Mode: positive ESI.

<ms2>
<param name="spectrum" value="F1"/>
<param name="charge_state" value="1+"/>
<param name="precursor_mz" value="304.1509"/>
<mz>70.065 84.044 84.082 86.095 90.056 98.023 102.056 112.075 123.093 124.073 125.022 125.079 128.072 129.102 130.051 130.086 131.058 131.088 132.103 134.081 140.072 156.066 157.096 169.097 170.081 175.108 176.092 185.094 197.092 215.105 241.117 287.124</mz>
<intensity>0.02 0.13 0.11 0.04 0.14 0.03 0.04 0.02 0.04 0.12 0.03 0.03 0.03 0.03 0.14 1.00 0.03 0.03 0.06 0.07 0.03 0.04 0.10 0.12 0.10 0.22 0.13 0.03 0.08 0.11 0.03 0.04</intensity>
<label>"" "C4H6NO+" "C5H10N+" "" "C3H8NO2+" "" "C4H8NO2+" "" "" "" "" "" "" "" "C5H8NO3+" "C6H12NO2+" "" "" "" "C5H12NO3+" "" "C7H10NO3+" "" "C8H13N2O2+" "C8H12NO3+" "C7H15N2O3+" "C7H14NO4+" "" "C9H13N2O3+" "C12H13N3O+•" "" ""</label>
</ms2>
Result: C12H22N3O6+; most likely C12H21N3O6 as [M+H]+. No structure assigned. Likely class: Carboxylic acids and derivatives. (p = 0.98). tR 0.4 min.

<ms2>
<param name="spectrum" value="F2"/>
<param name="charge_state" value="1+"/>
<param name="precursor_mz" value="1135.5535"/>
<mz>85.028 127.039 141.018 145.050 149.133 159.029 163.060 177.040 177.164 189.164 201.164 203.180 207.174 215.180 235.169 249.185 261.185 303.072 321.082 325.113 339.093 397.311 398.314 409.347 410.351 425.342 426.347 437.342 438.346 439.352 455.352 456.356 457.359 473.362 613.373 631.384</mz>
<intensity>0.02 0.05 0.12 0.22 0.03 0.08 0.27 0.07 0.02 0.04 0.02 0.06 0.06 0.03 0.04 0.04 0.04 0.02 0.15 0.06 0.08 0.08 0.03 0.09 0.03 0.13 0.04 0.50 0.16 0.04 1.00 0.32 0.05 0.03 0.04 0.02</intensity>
<label>"" "C6H7O3+" "C6H5O4+" "C6H9O4+" "" "C6H7O5+" "C6H11O5+" "C6H9O6+" "" "" "" "C15H23+" "C14H23O+" "" "C15H23O2+" "C16H25O2+" "" "" "C12H17O10+" "C12H21O10+" "C12H19O11+" "C27H41O2+" "" "C29H45O+" "" "C29H45O2+" "" "C30H45O2+" "" "" "C30H47O3+" "" "" "" "" ""</label>
</ms2>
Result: C54H87O25+; most likely C54H86O25 as [M+H]+. No structure assigned. Likely class: Prenol lipids. (p = 0.99). tR 5.2 min.

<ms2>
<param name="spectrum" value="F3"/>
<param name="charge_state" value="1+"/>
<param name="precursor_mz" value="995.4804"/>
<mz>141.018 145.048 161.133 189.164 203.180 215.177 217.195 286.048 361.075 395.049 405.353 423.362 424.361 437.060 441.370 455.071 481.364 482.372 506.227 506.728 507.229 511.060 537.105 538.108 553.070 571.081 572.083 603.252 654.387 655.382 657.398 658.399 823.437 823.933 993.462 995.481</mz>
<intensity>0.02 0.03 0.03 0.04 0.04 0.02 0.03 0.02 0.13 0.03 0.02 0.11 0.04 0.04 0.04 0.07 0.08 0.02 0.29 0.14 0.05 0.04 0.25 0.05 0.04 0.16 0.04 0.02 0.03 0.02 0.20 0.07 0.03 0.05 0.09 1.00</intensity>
<label>"C6H5O4+" "C4H10NaO4+" "C12H17+" "C14H21+" "C15H23+" "" "C16H25+" "" "C12H18NaO11+" "" "C30H45+" "" "" "" "C28H50NaO2+" "" "C30H50NaO3+" "" "C28H35NaO7+•" "" "" "" "" "" "C19H21O19+" "C19H23O20+" "" "C24H43O17+" "" "C36H56NaO9+" "" "" "" "" "" "C48H76NaO20+ (precursor)"</label>
</ms2>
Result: C48H76NaO20+; most likely C48H76O20 as [M+Na]+. No structure assigned. (p = 0.97). tR 5.6 min.

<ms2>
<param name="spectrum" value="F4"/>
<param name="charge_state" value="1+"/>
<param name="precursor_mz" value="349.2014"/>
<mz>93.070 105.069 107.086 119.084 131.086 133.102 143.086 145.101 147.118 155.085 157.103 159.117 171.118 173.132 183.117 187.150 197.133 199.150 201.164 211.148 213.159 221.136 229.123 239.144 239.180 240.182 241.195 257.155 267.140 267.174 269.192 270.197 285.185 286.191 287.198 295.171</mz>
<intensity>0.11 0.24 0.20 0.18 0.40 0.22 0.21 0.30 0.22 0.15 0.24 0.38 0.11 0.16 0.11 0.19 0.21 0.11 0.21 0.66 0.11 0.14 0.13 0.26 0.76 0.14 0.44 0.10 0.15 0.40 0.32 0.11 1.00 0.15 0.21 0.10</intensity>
<label>"C7H9+" "" "C8H11+" "" "C10H11+" "C10H13+" "C11H11+" "C11H13+" "" "C12H11+" "" "C12H15+" "C13H15+" "C13H17+" "C14H15+" "" "C15H17+" "" "C15H21+" "C16H19+" "" "" "C15H17O2+" "C17H19O+" "C18H23+" "" "C18H25+" "C17H21O2+ loss of C3H8O3" "" "C19H23O+ loss of CH6O4" "" "" "C19H25O2+ loss of CH2O2 + H2O" "" "" ""</label>
</ms2>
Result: C20H29O5+; most likely C20H28O5 as [M+H]+. No structure assigned. (p = 0.89). tR 4.9 min.
Structure candidates for C20H28O5 [M+H]+, most likely first: Gibberellin A14, C=C1CC23CC1CCC2C1(C)CCC(O)C(C)(C(=O)O)C1C3C(=O)O 16% | C=CCC12CC(C)CCC1C13CCC(O)C(C)(C(=O)O1)C3C2C(=O)O 5% | C=C1CC23CC1CCC2C1(C)CCCC(C)(C(=O)O)C1(O)C3C(=O)O 3% | something else 76%

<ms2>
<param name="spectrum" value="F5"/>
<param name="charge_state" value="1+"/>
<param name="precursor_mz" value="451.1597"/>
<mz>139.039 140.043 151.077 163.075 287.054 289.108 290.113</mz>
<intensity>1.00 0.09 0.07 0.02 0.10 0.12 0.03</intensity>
<label>"C7H7O3+" "" "" "" "C15H11O6+" "C16H17O5+" ""</label>
</ms2>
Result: C22H27O10+; most likely C22H26O10 as [M+H]+. No structure assigned. Likely class: Flavonoids. (p = 0.91). tR 4.0 min.

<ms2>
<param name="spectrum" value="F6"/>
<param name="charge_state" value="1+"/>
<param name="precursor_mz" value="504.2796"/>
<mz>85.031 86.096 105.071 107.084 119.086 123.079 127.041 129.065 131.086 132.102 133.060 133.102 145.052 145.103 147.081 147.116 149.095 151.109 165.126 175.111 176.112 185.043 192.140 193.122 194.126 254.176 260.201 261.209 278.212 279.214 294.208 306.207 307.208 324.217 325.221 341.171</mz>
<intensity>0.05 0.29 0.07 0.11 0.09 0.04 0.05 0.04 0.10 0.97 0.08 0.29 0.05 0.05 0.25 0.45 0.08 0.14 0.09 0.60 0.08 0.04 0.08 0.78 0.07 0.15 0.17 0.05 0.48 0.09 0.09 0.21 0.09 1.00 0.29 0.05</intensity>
<label>"" "C5H12N+" "" "" "C9H11+" "" "" "" "C10H11+" "C6H14NO2+" "" "" "" "" "C10H11O+" "" "" "" "" "C12H15O+" "" "" "" "C12H17O2+" "" "C14H24NO3+" "C17H26NO+" "" "C17H28NO2+" "" "C17H28NO3+" "C18H28NO3+" "" "C18H30NO4+" "" ""</label>
</ms2>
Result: C24H42NO10+; most likely C24H41NO10 as [M+H]+. No structure assigned. (p = 0.94). tR 4.0 min.
Structure candidates for C24H41NO10 [M+H]+, most likely first: CCC(C)C(NC(=O)CC1CCC(O)C1CC=CCCOC1OC(CO)C(O)C(O)C1O)C(=O)O 23% | something else 77%

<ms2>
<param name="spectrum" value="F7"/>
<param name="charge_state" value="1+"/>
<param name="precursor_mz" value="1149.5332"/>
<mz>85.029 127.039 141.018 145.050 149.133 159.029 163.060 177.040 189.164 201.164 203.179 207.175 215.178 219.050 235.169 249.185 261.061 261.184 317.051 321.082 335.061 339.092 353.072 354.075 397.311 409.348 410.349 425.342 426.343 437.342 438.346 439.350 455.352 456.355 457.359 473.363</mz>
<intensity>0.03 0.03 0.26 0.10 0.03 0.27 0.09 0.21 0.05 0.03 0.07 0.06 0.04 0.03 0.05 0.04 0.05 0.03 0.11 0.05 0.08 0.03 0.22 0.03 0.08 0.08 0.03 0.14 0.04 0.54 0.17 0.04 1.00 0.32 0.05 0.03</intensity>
<label>"" "" "C6H5O4+" "C6H9O4+" "" "C6H7O5+" "C6H11O5+" "C6H9O6+" "C14H21+" "" "C15H23+" "C14H23O+" "" "" "C15H23O2+" "" "C10H13O8+" "" "C12H13O10+" "C12H17O10+" "C12H15O11+" "" "C12H17O12+" "" "C27H41O2+" "C29H45O+" "" "C29H45O2+" "" "C30H45O2+" "" "" "C30H47O3+" "" "" ""</label>
</ms2>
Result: Ion formula C54H85O26+; adduct and structure open. Likely class: Prenol lipids. (p = 1.00). tR 5.1 min.

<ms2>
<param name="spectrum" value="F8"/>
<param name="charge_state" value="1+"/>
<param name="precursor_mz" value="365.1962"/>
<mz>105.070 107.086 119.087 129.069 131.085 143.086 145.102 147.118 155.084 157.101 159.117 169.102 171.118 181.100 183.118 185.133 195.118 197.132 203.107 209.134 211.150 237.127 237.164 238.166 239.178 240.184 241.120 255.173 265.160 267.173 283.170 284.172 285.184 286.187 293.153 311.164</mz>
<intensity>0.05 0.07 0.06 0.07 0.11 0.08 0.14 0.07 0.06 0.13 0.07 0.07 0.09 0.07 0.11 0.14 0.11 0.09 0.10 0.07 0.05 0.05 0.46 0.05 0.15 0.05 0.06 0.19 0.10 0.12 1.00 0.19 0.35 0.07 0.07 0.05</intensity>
<label>"C8H9+" "C8H11+" "" "" "" "C11H11+" "C11H13+" "C11H15+" "" "C12H13+" "C12H15+" "C13H13+" "C13H15+" "C14H13+" "" "C14H17+" "C15H15+" "C15H17+" "C13H15O2+" "" "" "C17H17O+" "C18H21+" "" "" "" "" "" "C19H21O+" "" "C19H23O2+ loss of CH6O4" "" "C19H25O2+ loss of CH4O4" "" "C20H21O2+ loss of H8O4" "C20H23O3+ loss of 3 H2O"</label>
</ms2>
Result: C20H29O6+; most likely C20H28O6 as [M+H]+. No structure assigned. Likely class: Prenol lipids. (p = 0.98). tR 3.7 min.

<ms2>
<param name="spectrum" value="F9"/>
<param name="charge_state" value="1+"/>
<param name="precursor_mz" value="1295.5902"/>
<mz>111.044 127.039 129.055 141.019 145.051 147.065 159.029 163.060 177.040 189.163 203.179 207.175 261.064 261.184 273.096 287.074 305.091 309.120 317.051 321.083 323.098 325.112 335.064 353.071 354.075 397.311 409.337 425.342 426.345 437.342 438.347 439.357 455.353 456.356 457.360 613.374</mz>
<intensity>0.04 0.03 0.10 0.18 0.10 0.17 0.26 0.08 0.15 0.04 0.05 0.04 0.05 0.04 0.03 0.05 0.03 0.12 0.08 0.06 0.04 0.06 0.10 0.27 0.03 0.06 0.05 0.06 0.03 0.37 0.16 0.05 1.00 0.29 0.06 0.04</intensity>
<label>"" "" "C6H9O3+" "C6H5O4+" "" "C6H11O4+" "C6H7O5+" "C6H11O5+" "C6H9O6+" "" "C15H23+" "" "" "" "" "" "" "C12H21O9+" "C12H13O10+" "C12H17O10+" "" "C12H21O10+" "" "C12H17O12+" "" "C27H41O2+" "" "C29H45O2+" "" "C30H45O2+" "" "C30H47O2+" "C30H47O3+" "" "" ""</label>
</ms2>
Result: Ion formula C60H95O30+; adduct and structure open. Likely class: Prenol lipids. (p = 0.94). tR 5.1 min.

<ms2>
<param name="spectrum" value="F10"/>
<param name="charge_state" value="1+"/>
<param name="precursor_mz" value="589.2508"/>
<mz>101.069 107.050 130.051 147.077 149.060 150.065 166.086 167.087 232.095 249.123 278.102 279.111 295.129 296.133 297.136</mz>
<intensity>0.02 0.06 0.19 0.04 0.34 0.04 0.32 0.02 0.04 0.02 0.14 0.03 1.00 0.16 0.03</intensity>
<label>"" "C7H7O+" "C5H8NO3+" "C5H11N2O3+" "C9H9O2+" "" "C9H12NO2+" "" "" "" "C14H16NO5+" "" "C14H19N2O5+" "" ""</label>
</ms2>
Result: Ion formula C28H37N4O10+; adduct and structure open. (p = 0.95). tR 1.3 min.

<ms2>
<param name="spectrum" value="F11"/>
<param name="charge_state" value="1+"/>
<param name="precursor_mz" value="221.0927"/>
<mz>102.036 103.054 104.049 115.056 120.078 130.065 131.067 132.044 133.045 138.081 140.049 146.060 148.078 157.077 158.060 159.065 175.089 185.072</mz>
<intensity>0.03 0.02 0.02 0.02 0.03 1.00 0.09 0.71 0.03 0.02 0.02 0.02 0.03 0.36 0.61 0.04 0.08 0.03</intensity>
<label>"" "" "" "" "" "C9H8N+ loss of C2H5NO3" "" "C8H6NO+ loss of C3H7NO2" "" "" "" "" "" "C10H9N2+ loss of CH2O2 + H2O" "C10H8NO+ loss of CH5NO2" "" "" ""</label>
</ms2>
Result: C11H13N2O3+; most likely C11H12N2O3 as [M+H]+. No structure assigned. Likely class: Indoles and derivatives. (p = 0.99). tR 0.4 min.
Structure candidates for C11H12N2O3 [M+H]+, most likely first: Oxindolylalanine, NC(CC1C(=O)Nc2ccccc21)C(=O)O 39% | 2-amino-3-(3-hydroxyindol-3-yl)propanoic acid, NC(CC1(O)C=Nc2ccccc21)C(=O)O 5% | 2-(3-amino-2-oxo-3,4-dihydro-1H-quinolin-4-yl)acetic acid, NC1C(=O)Nc2ccccc2C1CC(=O)O 4% | NC1CC2(O)C(O)c3ccccc3N2C1=O (in silico) 3% | something else 49%

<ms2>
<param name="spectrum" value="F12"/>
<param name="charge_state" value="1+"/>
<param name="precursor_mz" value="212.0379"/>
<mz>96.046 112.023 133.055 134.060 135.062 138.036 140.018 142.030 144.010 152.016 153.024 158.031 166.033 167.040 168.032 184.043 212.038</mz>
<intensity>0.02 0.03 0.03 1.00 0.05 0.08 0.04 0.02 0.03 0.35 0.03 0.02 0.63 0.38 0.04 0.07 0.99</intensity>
<label>"" "" "" "C8H8NO+ loss of CH2O2S" "" "" "" "" "" "C7H6NOS+ loss of C2H4O2" "" "" "C8H8NOS+ loss of CH2O2" "C8H9NOS+•" "" "C8H10NO2S+ loss of CO" "C9H10NO3S+ (precursor)"</label>
</ms2>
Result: Ion formula C9H10NO3S+; adduct and structure open. (p = 0.99). tR 0.9 min.
Structure candidates for C9H9NO3S [M+H]+, most likely first: O=C(O)C1CSc2cc(O)ccc2N1 44% | Cc1ccc(O)c2[n+]1C(C(=O)[O-])CS2 13% | something else 43%

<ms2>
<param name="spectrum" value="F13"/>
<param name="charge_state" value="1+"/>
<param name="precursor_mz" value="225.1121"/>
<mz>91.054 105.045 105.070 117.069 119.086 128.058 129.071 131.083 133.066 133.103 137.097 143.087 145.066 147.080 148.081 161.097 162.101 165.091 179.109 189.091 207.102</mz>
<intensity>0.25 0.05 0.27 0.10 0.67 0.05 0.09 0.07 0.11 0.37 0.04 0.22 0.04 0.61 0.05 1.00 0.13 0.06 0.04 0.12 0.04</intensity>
<label>"C7H7+" "" "C8H9+" "C9H9+" "C9H11+" "" "C10H9+ loss of C2H8O4" "" "C9H9O+ loss of C3H8O3" "" "C9H13O+ loss of C3H4O3" "C11H11+ loss of CH6O4" "C10H9O+ loss of C2H8O3" "C10H11O+ loss of C2H6O3" "" "C11H13O+ loss of CH2O2 + H2O" "" "C10H13O2+ loss of C2H4O2" "" "C12H13O2+ loss of 2 H2O" "C12H15O3+ loss of H2O"</label>
</ms2>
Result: C12H17O4+; most likely C12H16O4 as [M+H]+. No structure assigned. (p = 0.92). tR 3.5 min.

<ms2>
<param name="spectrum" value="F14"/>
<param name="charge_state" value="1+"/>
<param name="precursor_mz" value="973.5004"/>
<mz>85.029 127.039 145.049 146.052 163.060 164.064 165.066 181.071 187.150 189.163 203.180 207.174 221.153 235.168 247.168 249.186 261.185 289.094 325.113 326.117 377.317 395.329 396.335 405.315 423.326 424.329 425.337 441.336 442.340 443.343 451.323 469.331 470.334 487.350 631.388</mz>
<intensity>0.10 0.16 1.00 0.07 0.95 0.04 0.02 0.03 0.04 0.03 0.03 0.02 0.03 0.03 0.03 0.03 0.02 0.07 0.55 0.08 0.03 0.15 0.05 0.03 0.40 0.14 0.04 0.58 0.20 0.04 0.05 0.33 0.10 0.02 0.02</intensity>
<label>"C4H5O2+" "C6H7O3+" "C6H9O4+" "" "C6H11O5+" "" "" "" "" "" "C15H23+" "C14H23O+" "" "" "" "C16H25O2+" "" "" "C12H21O10+" "" "" "" "" "C29H41O+" "C29H43O2+" "" "" "C29H45O3+" "" "" "C30H43O3+" "C30H45O4+" "" "" ""</label>
</ms2>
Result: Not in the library, but it fragments like Saponarioside L (CC1(C)CCC2(C(=O)OC3OC(COC4OC(CO)C(O)C(O)C4O)C(O)C(OC4OC(CO)C(O)C(O)C4O)C3O)CCC3(C)C(=CCC4C5(C)CCC(OC6OCC(O)C(O)C6O)C(C)(C(=O)O)C5CCC43C)C2C1) offset by -132.0423 = -C5H8O4. That gives C48H76O20 ([M+H]+). Probably a pentose removed; the site is not known. The formula is firmer than the structure. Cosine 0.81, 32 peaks. tR 4.8 min.

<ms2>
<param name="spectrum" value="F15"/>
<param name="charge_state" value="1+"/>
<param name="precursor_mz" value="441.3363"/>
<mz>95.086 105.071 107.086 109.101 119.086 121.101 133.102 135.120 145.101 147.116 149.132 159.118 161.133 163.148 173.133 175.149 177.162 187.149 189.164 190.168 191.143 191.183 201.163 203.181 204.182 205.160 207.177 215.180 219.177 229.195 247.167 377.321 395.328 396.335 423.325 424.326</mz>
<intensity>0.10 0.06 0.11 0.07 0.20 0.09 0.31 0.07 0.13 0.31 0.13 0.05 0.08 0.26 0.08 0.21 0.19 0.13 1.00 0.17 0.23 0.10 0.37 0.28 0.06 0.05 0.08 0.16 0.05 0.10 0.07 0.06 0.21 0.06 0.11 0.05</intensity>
<label>"C7H11+" "C8H9+" "C8H11+" "C8H13+" "C9H11+" "C9H13+" "C10H13+" "" "C11H13+" "" "C11H17+" "C12H15+" "C12H17+" "C12H19+" "C13H17+" "C13H19+" "" "C14H19+" "C14H21+" "" "C13H19O+" "" "C15H21+" "C15H23+" "" "C14H21O+" "" "C16H23+" "" "C17H25+" "" "C28H41+ loss of CH2O2 + H2O" "" "" "C29H43O2+ loss of H2O" ""</label>
</ms2>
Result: Ion formula C29H45O3+; adduct and structure open. (p = 1.00) May be an in-source fragment of F14. tR 4.8 min.

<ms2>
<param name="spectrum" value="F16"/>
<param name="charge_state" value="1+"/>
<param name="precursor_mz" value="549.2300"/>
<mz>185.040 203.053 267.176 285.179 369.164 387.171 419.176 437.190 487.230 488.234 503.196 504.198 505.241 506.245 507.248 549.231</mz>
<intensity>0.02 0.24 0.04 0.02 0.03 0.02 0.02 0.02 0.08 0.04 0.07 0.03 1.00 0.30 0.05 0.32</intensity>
<label>"" "C6H12NaO6+" "" "" "" "" "" "" "C25H36NaO8+ loss of CH2O3" "" "" "" "C25H38NaO9+ loss of CO2" "" "" "C26H38NaO11+ (precursor)"</label>
</ms2>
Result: C26H38NaO11+; most likely C26H38O11 as [M+Na]+. No structure assigned. (p = 0.93). tR 3.7 min.

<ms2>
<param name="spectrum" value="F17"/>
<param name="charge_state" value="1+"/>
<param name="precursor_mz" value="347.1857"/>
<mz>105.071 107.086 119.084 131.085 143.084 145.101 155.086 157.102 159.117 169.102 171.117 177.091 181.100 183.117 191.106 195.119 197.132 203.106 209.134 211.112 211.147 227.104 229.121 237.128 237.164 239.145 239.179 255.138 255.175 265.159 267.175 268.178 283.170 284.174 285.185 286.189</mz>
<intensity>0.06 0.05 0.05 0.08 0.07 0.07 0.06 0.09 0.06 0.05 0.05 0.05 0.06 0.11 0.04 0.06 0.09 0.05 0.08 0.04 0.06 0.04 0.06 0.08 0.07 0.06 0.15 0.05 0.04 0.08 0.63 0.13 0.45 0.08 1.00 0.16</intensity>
<label>"" "C8H11+" "" "C10H11+" "" "C11H13+" "C12H11+" "C12H13+" "C12H15+" "C13H13+" "C13H15+" "C11H13O2+" "C14H13+" "C14H15+" "" "" "C15H17+" "C13H15O2+" "C16H17+" "C15H15O+" "" "" "" "C17H17O+" "C18H21+" "" "C18H23+" "C17H19O2+ loss of C3H8O3" "C18H23O+ loss of C2H4O4" "C19H21O+ loss of CH6O4" "C19H23O+ loss of CH4O4" "" "C19H23O2+ loss of CH2O2 + H2O" "" "C19H25O2+ loss of CH2O3" ""</label>
</ms2>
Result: Ion formula C20H27O5+; adduct and structure open. (p = 1.00). tR 3.6 min.

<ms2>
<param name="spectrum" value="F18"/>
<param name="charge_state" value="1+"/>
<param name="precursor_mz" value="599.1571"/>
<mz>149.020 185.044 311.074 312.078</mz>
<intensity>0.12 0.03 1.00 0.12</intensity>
<label>"C6H6NaO3+" "" "C12H16NaO8+" ""</label>
</ms2>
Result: Ion formula C24H32NaO16+; adduct and structure open. (p = 0.98). tR 0.6 min.

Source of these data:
Source given for the study: food metagenome
Mass spectrometer: maXis
Material: food and beverage
Extract: ethanol
Method: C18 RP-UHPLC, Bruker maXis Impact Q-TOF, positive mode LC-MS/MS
Study: Global Foodomics dataset 3500
